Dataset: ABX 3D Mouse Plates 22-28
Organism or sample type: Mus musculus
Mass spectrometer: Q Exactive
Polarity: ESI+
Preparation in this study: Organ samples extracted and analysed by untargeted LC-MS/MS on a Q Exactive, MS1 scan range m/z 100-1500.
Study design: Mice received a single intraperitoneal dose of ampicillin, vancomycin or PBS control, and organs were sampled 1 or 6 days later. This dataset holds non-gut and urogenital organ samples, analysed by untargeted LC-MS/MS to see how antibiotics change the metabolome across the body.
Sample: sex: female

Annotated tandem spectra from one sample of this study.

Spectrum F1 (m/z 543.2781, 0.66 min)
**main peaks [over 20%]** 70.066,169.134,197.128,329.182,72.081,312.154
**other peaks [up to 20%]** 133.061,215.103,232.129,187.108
Ion C23H39N6O9+, likely [M+H]+ of C23H38N6O9; structure open. Class: Polypeptides.
Fragment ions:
  m/z 232.129 C9H18N3O4+
  m/z 197.128 C10H17N2O2+
  m/z 169.134 C9H17N2O+
  m/z 133.061 C4H9N2O3+
  m/z 72.081 C4H10N+
  m/z 70.066 C4H8N+
Structure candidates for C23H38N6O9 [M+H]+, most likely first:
  CC(C)C(N)C(=O)NC(CC(=O)O)C(=O)N1CCCC1C(=O)NC(C(=O)NC(CC(N)=O)C(=O)O)C(C)C (in silico) 0.20
  something else 0.80

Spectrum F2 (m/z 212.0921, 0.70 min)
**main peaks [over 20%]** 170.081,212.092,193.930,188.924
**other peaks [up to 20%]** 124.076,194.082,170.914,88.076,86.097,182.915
Ion formula C10H14NO4+; adduct and structure open.
Fragment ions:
  m/z 212.092 C10H14NO4+ (precursor)
  m/z 194.082 C10H12NO3+
  m/z 170.081 C8H12NO3+
  m/z 124.076 C7H10NO+
  m/z 88.076 C4H10NO+
Structure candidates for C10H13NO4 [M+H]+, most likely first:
  CC(C)(C)C1=C(C(=O)O)N2C(=O)CC2O1 0.07
  CC(=O)N1CC2C(=O)CCC2(C(=O)O)C1 0.06
  CCCC=C1OC2CC(=O)N2C1C(=O)O 0.04
  4-acetyl-3-morpholin-4-yl-2H-furan-5-one, CC(=O)C1=C(N2CCOCC2)COC1=O 0.04
  something else 0.79

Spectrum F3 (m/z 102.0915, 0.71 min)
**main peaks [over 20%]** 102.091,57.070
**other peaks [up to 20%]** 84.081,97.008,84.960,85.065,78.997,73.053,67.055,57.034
Ion formula C5H12NO+; adduct and structure open. May be an in-source fragment.
Fragment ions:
  m/z 102.091 C5H12NO+ (precursor)
  m/z 85.065 C5H9O+
  m/z 84.081 C5H10N+
  m/z 67.055 C5H7+
  m/z 57.070 C4H9+
  m/z 57.034 C3H5O+
